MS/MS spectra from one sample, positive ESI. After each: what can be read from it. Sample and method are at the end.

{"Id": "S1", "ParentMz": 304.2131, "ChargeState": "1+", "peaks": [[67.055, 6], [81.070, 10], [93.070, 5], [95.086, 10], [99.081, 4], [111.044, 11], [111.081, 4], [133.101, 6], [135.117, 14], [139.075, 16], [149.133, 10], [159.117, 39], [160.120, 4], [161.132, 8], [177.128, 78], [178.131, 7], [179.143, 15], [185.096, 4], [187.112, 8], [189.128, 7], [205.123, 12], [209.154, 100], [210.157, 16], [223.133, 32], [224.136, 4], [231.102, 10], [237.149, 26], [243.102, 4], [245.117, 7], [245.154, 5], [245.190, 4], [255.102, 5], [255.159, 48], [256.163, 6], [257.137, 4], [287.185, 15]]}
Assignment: Ion formula C15H30NO5+; adduct and structure open. Observed at 9.0 min.
Peak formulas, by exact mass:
- 67.055 = C5H7+
- 81.070 = C6H9+
- 93.070 = C7H9+
- 95.086 = C7H11+
- 99.081 = C6H11O+
- 111.044 = C6H7O2+
- 111.081 = C7H11O+
- 133.101 = C10H13+
- 135.117 = C10H15+
- 139.075 = C8H11O2+
- 149.133 = C11H17+
- 159.117 = C12H15+
- 161.132 = C12H17+
- 177.128 = C12H17O+
- 179.143 = C12H19O+
- 187.112 = C13H15O+
- 189.128 = C13H17O+
- 205.123 = C13H17O2+
- 209.154 = C13H21O2+
- 223.133 = C13H19O3+
- 237.149 = C14H21O3+
- 255.159 = C14H23O4+
- 287.185 = C15H27O5+

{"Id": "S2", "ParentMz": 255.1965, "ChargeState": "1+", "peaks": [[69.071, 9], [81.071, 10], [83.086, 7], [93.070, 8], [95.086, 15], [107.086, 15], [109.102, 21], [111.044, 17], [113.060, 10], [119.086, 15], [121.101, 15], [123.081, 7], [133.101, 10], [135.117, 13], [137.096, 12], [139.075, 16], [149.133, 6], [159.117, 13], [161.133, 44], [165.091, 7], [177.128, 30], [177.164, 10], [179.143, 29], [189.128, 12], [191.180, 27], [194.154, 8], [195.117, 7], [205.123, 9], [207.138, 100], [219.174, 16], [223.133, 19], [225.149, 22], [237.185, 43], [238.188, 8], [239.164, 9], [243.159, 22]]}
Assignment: Ion formula C15H27O3+; adduct and structure open. Observed at 9.0 min.
Peak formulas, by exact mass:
- 69.071 = C5H9+
- 81.071 = C6H9+
- 83.086 = C6H11+
- 93.070 = C7H9+
- 95.086 = C7H11+
- 107.086 = C8H11+
- 109.102 = C8H13+
- 111.044 = C6H7O2+
- 113.060 = C6H9O2+
- 119.086 = C9H11+
- 121.101 = C9H13+
- 123.081 = C8H11O+
- 133.101 = C10H13+
- 135.117 = C10H15+
- 137.096 = C9H13O+
- 139.075 = C8H11O2+
- 149.133 = C11H17+
- 159.117 = C12H15+
- 161.133 = C12H17+
- 177.128 = C12H17O+
- 177.164 = C13H21+
- 179.143 = C12H19O+
- 189.128 = C13H17O+
- 191.180 = C14H23+
- 207.138 = C13H19O2+
- 219.174 = C15H23O+
- 225.149 = C13H21O3+
- 237.185 = C15H25O2+
- 239.164 = C14H23O3+

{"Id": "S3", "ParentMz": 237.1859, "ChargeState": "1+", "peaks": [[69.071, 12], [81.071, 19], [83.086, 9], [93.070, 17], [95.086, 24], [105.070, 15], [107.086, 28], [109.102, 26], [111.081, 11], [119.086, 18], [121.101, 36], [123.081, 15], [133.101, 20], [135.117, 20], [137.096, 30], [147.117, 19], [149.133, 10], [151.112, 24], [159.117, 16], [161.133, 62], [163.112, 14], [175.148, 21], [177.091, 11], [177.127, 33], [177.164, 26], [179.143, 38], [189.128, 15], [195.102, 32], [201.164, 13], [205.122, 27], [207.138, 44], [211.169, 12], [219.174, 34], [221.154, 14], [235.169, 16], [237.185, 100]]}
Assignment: Ion formula C15H25O2+; adduct and structure open. Observed at 9.0 min.
Peak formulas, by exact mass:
- 69.071 = C5H9+
- 81.071 = C6H9+
- 83.086 = C6H11+
- 93.070 = C7H9+
- 95.086 = C7H11+
- 105.070 = C8H9+
- 107.086 = C8H11+
- 109.102 = C8H13+
- 111.081 = C7H11O+
- 119.086 = C9H11+
- 121.101 = C9H13+
- 123.081 = C8H11O+
- 133.101 = C10H13+
- 135.117 = C10H15+
- 137.096 = C9H13O+
- 147.117 = C11H15+
- 149.133 = C11H17+
- 151.112 = C10H15O+
- 159.117 = C12H15+
- 161.133 = C12H17+
- 163.112 = C11H15O+
- 175.148 = C13H19+
- 177.127 = C12H17O+
- 177.164 = C13H21+
- 179.143 = C12H19O+
- 189.128 = C13H17O+
- 201.164 = C15H21+
- 207.138 = C13H19O2+
- 211.169 = C13H23O2+
- 219.174 = C15H23O+
- 221.154 = C14H21O2+
- 237.185 = C15H25O2+ (precursor)

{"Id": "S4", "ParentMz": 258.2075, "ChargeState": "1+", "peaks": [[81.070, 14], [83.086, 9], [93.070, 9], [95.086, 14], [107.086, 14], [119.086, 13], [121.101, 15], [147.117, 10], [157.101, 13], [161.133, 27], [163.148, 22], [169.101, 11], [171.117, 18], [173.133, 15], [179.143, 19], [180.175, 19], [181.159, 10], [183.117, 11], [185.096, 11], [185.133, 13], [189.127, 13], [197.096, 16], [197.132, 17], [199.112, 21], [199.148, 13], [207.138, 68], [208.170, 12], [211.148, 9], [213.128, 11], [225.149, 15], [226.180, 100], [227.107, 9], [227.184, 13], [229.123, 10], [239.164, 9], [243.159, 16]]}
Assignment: Ion formula C14H28NO3+; adduct and structure open. Observed at 9.1 min.
Peak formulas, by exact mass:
- 81.070 = C6H9+
- 83.086 = C6H11+
- 93.070 = C7H9+
- 95.086 = C7H11+
- 107.086 = C8H11+
- 119.086 = C9H11+
- 121.101 = C9H13+
- 147.117 = C11H15+
- 161.133 = C12H17+
- 163.148 = C12H19+
- 173.133 = C13H17+
- 179.143 = C12H19O+
- 180.175 = C12H22N+
- 181.159 = C12H21O+
- 208.170 = C13H22NO+
- 226.180 = C13H24NO2+

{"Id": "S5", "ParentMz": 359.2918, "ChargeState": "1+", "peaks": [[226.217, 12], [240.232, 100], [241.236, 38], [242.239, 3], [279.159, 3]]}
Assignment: Ion formula C19H39N2O4+; adduct and structure open. Observed at 9.1 min.
Peak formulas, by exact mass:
- 226.217 = C14H28NO+
- 240.232 = C15H30NO+

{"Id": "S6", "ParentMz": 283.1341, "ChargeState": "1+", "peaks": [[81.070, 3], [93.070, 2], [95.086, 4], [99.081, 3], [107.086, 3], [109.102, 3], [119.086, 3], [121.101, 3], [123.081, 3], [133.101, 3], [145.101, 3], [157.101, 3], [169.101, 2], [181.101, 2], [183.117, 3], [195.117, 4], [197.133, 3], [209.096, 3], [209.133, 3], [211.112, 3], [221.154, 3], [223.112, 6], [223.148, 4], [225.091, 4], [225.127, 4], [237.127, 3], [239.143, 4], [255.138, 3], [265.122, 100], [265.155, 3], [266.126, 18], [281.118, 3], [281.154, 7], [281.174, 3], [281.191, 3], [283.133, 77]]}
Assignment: Ion formula C18H19O3+; adduct and structure open. Observed at 9.1 min.
Peak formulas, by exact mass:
- 223.112 = C16H15O+
- 225.127 = C16H17O+
- 265.122 = C18H17O2+
- 283.133 = C18H19O3+ (precursor)

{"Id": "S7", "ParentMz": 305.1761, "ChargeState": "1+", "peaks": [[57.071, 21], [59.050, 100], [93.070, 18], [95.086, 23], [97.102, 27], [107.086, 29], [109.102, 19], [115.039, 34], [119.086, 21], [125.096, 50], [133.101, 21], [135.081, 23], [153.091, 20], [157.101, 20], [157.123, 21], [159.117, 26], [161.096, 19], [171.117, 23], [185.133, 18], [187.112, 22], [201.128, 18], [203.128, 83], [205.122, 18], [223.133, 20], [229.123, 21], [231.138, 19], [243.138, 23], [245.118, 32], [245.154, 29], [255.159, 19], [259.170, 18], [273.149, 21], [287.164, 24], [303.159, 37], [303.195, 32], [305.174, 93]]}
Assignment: Ion formula C18H25O4+; adduct and structure open. Observed at 9.1 min.
Peak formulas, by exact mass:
- 57.071 = C4H9+
- 59.050 = C3H7O+
- 93.070 = C7H9+
- 95.086 = C7H11+
- 97.102 = C7H13+
- 107.086 = C8H11+
- 109.102 = C8H13+
- 115.039 = C5H7O3+
- 119.086 = C9H11+
- 125.096 = C8H13O+
- 133.101 = C10H13+
- 135.081 = C9H11O+
- 153.091 = C9H13O2+
- 157.101 = C12H13+
- 157.123 = C9H17O2+
- 159.117 = C12H15+
- 161.096 = C11H13O+
- 171.117 = C13H15+
- 185.133 = C14H17+
- 187.112 = C13H15O+
- 201.128 = C14H17O+
- 203.128 = C10H19O4+
- 205.122 = C13H17O2+
- 223.133 = C13H19O3+
- 229.123 = C15H17O2+
- 231.138 = C15H19O2+
- 243.138 = C16H19O2+
- 245.118 = C15H17O3+
- 245.154 = C16H21O2+
- 255.159 = C14H23O4+
- 259.170 = C17H23O2+
- 273.149 = C17H21O3+
- 287.164 = C18H23O3+
- 305.174 = C18H25O4+ (precursor)

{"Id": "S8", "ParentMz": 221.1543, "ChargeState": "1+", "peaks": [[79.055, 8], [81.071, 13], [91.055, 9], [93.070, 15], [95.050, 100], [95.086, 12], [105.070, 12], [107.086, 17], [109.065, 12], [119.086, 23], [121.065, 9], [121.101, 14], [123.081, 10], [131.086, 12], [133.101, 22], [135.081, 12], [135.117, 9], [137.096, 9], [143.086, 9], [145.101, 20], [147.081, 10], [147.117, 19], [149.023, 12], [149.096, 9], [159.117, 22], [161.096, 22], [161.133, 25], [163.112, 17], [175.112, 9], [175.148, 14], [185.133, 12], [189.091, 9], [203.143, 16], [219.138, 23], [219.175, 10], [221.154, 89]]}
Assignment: Ion formula C14H21O2+; adduct and structure open. Observed at 9.1 min.
Peak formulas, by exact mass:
- 79.055 = C6H7+
- 81.071 = C6H9+
- 91.055 = C7H7+
- 93.070 = C7H9+
- 95.050 = C6H7O+
- 95.086 = C7H11+
- 105.070 = C8H9+
- 107.086 = C8H11+
- 109.065 = C7H9O+
- 119.086 = C9H11+
- 121.065 = C8H9O+
- 121.101 = C9H13+
- 123.081 = C8H11O+
- 131.086 = C10H11+
- 133.101 = C10H13+
- 135.081 = C9H11O+
- 135.117 = C10H15+
- 137.096 = C9H13O+
- 143.086 = C11H11+
- 145.101 = C11H13+
- 147.081 = C10H11O+
- 147.117 = C11H15+
- 149.096 = C10H13O+
- 159.117 = C12H15+
- 161.096 = C11H13O+
- 161.133 = C12H17+
- 163.112 = C11H15O+
- 175.112 = C12H15O+
- 175.148 = C13H19+
- 185.133 = C14H17+
- 203.143 = C14H19O+
- 221.154 = C14H21O2+ (precursor)

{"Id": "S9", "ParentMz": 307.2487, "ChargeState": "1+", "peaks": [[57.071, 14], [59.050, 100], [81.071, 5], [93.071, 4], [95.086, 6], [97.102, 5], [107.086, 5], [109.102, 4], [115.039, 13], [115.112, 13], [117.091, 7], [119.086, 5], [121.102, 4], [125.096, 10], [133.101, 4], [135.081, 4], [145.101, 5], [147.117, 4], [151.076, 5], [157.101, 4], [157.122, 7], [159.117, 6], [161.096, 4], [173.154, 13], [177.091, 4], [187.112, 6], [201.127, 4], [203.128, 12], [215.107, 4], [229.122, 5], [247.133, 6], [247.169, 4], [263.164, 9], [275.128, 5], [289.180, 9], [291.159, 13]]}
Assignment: Likely formula C16H34O5 ([M+H]+, ion C16H35O5+). Class: Organooxygen compounds. Observed at 9.1 min.
Peak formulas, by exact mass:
- 57.071 = C4H9+
- 59.050 = C3H7O+
- 81.071 = C6H9+
- 95.086 = C7H11+
- 97.102 = C7H13+
- 107.086 = C8H11+
- 109.102 = C8H13+
- 115.039 = C5H7O3+
- 115.112 = C7H15O+
- 117.091 = C6H13O2+
- 119.086 = C9H11+
- 125.096 = C8H13O+
- 135.081 = C9H11O+
- 145.101 = C11H13+
- 157.122 = C9H17O2+
- 159.117 = C12H15+
- 173.154 = C10H21O2+
Possible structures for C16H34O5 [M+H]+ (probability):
- 0.22 3-[3-[3-(3-butoxypropoxy)propoxy]propoxy]propan-1-ol, CCCCOCCCOCCCOCCCOCCCO
- 0.13 CCCCOCC(C)OCC(C)OCC(C)OCC(C)O
- 0.65 not listed

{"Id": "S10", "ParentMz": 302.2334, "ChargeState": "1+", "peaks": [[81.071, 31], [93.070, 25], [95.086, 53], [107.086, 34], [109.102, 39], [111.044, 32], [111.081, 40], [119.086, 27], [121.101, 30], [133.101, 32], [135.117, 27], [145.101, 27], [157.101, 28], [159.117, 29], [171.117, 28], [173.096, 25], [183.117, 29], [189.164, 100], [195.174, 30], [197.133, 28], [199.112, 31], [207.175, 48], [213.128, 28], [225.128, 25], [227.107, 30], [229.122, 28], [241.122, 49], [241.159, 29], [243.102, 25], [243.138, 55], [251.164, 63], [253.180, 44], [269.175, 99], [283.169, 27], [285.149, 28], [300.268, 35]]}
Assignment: Likely formula C16H28O4 ([M+NH4]+, ion C16H32NO4+). Observed at 9.1 min.
Peak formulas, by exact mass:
- 81.071 = C6H9+
- 93.070 = C7H9+
- 95.086 = C7H11+
- 107.086 = C8H11+
- 109.102 = C8H13+
- 111.044 = C6H7O2+
- 111.081 = C7H11O+
- 119.086 = C9H11+
- 121.101 = C9H13+
- 133.101 = C10H13+
- 135.117 = C10H15+
- 145.101 = C11H13+
- 157.101 = C12H13+
- 159.117 = C12H15+
- 171.117 = C13H15+
- 189.164 = C14H21+
- 195.174 = C13H23O+
- 207.175 = C14H23O+
- 253.180 = C15H25O3+

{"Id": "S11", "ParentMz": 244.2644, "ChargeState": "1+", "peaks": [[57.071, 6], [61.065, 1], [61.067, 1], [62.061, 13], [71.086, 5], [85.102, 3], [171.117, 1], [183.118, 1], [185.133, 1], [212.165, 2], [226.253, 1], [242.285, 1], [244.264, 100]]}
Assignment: Likely formula C15H33NO ([M+H]+, ion C15H34NO+). Observed at 9.1 min.
Peak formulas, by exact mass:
- 57.071 = C4H9+
- 61.065 = C3H9O+
- 62.061 = C2H8NO+
- 71.086 = C5H11+
- 85.102 = C6H13+
- 226.253 = C15H32N+
- 244.264 = C15H34NO+ (precursor)
Possible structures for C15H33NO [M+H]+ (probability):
- 0.15 2-(tridecan-2-ylamino)ethanol, CCCCCCCCCCCC(C)NCCO
- 0.85 not listed

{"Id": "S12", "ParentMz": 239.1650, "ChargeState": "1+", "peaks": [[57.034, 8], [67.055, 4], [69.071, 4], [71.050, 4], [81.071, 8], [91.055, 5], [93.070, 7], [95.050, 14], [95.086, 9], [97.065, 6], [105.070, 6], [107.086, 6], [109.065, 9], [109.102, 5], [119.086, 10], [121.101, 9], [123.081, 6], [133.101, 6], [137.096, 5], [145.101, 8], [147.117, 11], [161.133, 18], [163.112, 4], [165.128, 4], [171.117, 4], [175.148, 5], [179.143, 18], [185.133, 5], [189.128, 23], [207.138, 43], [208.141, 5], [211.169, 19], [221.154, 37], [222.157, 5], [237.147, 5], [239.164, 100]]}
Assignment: Ion formula C14H23O3+; adduct and structure open. Observed at 9.1 min.
Peak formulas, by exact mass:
- 57.034 = C3H5O+
- 67.055 = C5H7+
- 69.071 = C5H9+
- 71.050 = C4H7O+
- 81.071 = C6H9+
- 91.055 = C7H7+
- 93.070 = C7H9+
- 95.050 = C6H7O+
- 95.086 = C7H11+
- 97.065 = C6H9O+
- 105.070 = C8H9+
- 107.086 = C8H11+
- 109.065 = C7H9O+
- 109.102 = C8H13+
- 119.086 = C9H11+
- 121.101 = C9H13+
- 123.081 = C8H11O+
- 133.101 = C10H13+
- 137.096 = C9H13O+
- 145.101 = C11H13+
- 147.117 = C11H15+
- 161.133 = C12H17+
- 163.112 = C11H15O+
- 165.128 = C11H17O+
- 171.117 = C13H15+
- 175.148 = C13H19+
- 179.143 = C12H19O+
- 185.133 = C14H17+
- 189.128 = C13H17O+
- 207.138 = C13H19O2+
- 211.169 = C13H23O2+
- 221.154 = C14H21O2+
- 239.164 = C14H23O3+ (precursor)

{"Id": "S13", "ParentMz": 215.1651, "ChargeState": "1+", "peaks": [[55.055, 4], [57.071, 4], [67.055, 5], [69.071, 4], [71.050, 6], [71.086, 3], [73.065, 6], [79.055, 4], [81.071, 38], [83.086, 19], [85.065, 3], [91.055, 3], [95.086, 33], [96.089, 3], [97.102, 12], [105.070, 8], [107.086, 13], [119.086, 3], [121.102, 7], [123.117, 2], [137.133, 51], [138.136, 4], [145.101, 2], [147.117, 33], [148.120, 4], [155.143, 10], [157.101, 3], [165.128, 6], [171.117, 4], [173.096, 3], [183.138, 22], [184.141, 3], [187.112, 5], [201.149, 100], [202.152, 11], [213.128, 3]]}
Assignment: Likely formula C12H22O3 ([M+H]+, ion C12H23O3+). Observed at 9.1 min.
Peak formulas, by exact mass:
- 57.071 = C4H9+
- 67.055 = C5H7+
- 71.050 = C4H7O+
- 73.065 = C4H9O+
- 81.071 = C6H9+
- 83.086 = C6H11+
- 95.086 = C7H11+
- 97.102 = C7H13+
- 105.070 = C8H9+
- 107.086 = C8H11+
- 121.102 = C9H13+
- 137.133 = C10H17+
- 147.117 = C11H15+
- 155.143 = C10H19O+
- 165.128 = C11H17O+
- 183.138 = C11H19O2+
- 201.149 = C11H21O3+

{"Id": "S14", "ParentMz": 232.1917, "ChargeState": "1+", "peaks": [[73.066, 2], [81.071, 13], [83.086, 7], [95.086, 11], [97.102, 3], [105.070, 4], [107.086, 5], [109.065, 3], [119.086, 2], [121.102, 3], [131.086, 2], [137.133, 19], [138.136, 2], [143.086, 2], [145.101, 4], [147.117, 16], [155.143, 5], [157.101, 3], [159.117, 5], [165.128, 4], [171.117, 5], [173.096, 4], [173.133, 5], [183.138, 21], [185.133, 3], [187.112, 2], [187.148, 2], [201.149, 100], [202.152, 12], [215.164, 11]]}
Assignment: Ion formula C12H26NO3+; adduct and structure open. Class: Fatty Acyls. Observed at 9.1 min.
Peak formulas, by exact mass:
- 81.071 = C6H9+
- 83.086 = C6H11+
- 95.086 = C7H11+
- 107.086 = C8H11+
- 137.133 = C10H17+
- 147.117 = C11H15+
- 155.143 = C10H19O+
- 183.138 = C11H19O2+
- 201.149 = C11H21O3+
- 215.164 = C12H23O3+

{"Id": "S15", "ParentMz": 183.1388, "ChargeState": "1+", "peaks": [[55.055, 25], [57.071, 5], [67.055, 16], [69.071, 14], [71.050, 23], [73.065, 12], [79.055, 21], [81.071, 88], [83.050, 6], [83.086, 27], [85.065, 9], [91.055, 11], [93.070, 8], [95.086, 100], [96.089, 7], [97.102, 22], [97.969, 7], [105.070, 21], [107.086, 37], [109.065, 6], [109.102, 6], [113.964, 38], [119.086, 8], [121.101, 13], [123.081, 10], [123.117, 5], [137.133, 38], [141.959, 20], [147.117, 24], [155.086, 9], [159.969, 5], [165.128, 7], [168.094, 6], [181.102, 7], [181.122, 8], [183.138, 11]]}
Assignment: Ion formula C11H19O2+; adduct and structure open. May be an in-source fragment. Co-elutes with S13, which gives this ion as a fragment: possibly formed in the source. Observed at 9.2 min.
Peak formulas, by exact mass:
- 55.055 = C4H7+
- 57.071 = C4H9+
- 67.055 = C5H7+
- 69.071 = C5H9+
- 71.050 = C4H7O+
- 73.065 = C4H9O+
- 79.055 = C6H7+
- 81.071 = C6H9+
- 83.050 = C5H7O+
- 83.086 = C6H11+
- 85.065 = C5H9O+
- 91.055 = C7H7+
- 93.070 = C7H9+
- 95.086 = C7H11+
- 97.102 = C7H13+
- 105.070 = C8H9+
- 107.086 = C8H11+
- 109.065 = C7H9O+
- 109.102 = C8H13+
- 119.086 = C9H11+
- 121.101 = C9H13+
- 123.081 = C8H11O+
- 123.117 = C9H15+
- 137.133 = C10H17+
- 147.117 = C11H15+
- 165.128 = C11H17O+
- 183.138 = C11H19O2+ (precursor)

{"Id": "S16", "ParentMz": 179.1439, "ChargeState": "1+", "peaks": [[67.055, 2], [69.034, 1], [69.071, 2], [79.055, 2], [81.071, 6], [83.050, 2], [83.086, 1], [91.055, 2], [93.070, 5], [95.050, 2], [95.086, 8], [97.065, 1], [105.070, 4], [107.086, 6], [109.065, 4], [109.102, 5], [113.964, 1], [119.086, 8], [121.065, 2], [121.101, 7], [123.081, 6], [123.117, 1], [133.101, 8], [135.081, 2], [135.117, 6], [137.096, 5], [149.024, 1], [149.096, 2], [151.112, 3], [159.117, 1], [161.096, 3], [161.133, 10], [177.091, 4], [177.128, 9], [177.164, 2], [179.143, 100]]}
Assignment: Ion formula C12H19O+; adduct and structure open. May be an in-source fragment of S12. Observed at 9.2 min.
Peak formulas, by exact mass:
- 67.055 = C5H7+
- 69.034 = C4H5O+
- 69.071 = C5H9+
- 79.055 = C6H7+
- 81.071 = C6H9+
- 83.050 = C5H7O+
- 83.086 = C6H11+
- 91.055 = C7H7+
- 93.070 = C7H9+
- 95.050 = C6H7O+
- 95.086 = C7H11+
- 97.065 = C6H9O+
- 105.070 = C8H9+
- 107.086 = C8H11+
- 109.065 = C7H9O+
- 109.102 = C8H13+
- 119.086 = C9H11+
- 121.065 = C8H9O+
- 121.101 = C9H13+
- 123.081 = C8H11O+
- 123.117 = C9H15+
- 133.101 = C10H13+
- 135.081 = C9H11O+
- 135.117 = C10H15+
- 137.096 = C9H13O+
- 149.096 = C10H13O+
- 151.112 = C10H15O+
- 161.133 = C12H17+
- 179.143 = C12H19O+ (precursor)

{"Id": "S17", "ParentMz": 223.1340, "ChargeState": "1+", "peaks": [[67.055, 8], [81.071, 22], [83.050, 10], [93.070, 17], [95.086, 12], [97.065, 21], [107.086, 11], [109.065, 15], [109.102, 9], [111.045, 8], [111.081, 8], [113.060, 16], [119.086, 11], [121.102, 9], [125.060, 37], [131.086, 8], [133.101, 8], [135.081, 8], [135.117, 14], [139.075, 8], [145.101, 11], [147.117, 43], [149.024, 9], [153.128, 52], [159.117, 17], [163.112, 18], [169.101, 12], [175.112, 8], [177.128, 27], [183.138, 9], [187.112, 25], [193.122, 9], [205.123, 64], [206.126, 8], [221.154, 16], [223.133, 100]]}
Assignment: Ion formula C13H19O3+; adduct and structure open. Observed at 9.2 min.
Peak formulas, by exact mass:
- 67.055 = C5H7+
- 81.071 = C6H9+
- 83.050 = C5H7O+
- 93.070 = C7H9+
- 95.086 = C7H11+
- 97.065 = C6H9O+
- 107.086 = C8H11+
- 109.065 = C7H9O+
- 109.102 = C8H13+
- 111.045 = C6H7O2+
- 111.081 = C7H11O+
- 113.060 = C6H9O2+
- 119.086 = C9H11+
- 121.102 = C9H13+
- 125.060 = C7H9O2+
- 131.086 = C10H11+
- 133.101 = C10H13+
- 135.081 = C9H11O+
- 135.117 = C10H15+
- 139.075 = C8H11O2+
- 145.101 = C11H13+
- 147.117 = C11H15+
- 153.128 = C10H17O+
- 159.117 = C12H15+
- 163.112 = C11H15O+
- 169.101 = C13H13+
- 175.112 = C12H15O+
- 177.128 = C12H17O+
- 187.112 = C13H15O+
- 193.122 = C12H17O2+
- 205.123 = C13H17O2+
- 223.133 = C13H19O3+ (precursor)

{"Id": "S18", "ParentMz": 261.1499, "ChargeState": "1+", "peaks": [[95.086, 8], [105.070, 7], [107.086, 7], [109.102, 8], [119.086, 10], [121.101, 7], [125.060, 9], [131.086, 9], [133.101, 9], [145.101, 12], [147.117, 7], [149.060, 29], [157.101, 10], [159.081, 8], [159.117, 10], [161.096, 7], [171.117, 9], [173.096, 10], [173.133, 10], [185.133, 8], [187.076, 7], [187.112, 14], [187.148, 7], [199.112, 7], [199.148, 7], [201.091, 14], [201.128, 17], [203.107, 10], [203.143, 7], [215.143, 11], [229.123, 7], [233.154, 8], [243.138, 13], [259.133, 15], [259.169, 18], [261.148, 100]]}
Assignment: Ion formula C16H21O3+; adduct and structure open. Observed at 9.2 min.
Peak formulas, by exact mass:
- 95.086 = C7H11+
- 105.070 = C8H9+
- 107.086 = C8H11+
- 109.102 = C8H13+
- 119.086 = C9H11+
- 121.101 = C9H13+
- 125.060 = C7H9O2+
- 131.086 = C10H11+
- 133.101 = C10H13+
- 145.101 = C11H13+
- 147.117 = C11H15+
- 149.060 = C9H9O2+
- 157.101 = C12H13+
- 159.081 = C11H11O+
- 159.117 = C12H15+
- 161.096 = C11H13O+
- 171.117 = C13H15+
- 173.096 = C12H13O+
- 173.133 = C13H17+
- 185.133 = C14H17+
- 187.076 = C12H11O2+
- 187.112 = C13H15O+
- 187.148 = C14H19+
- 199.112 = C14H15O+
- 199.148 = C15H19+
- 201.091 = C13H13O2+
- 201.128 = C14H17O+
- 203.107 = C13H15O2+
- 203.143 = C14H19O+
- 215.143 = C15H19O+
- 229.123 = C15H17O2+
- 233.154 = C15H21O2+
- 243.138 = C16H19O2+
- 261.148 = C16H21O3+ (precursor)

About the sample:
Listed for the study as a whole: Synechococcus, environmental samples
MS platform: Q Exactive HF-X
Preparation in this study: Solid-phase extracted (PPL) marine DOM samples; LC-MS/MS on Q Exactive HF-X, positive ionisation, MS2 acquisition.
Method: positive mode, MS2, Q Exactive HF-X
Dataset: DOM Interlab-LCMS 2021 - lab 18
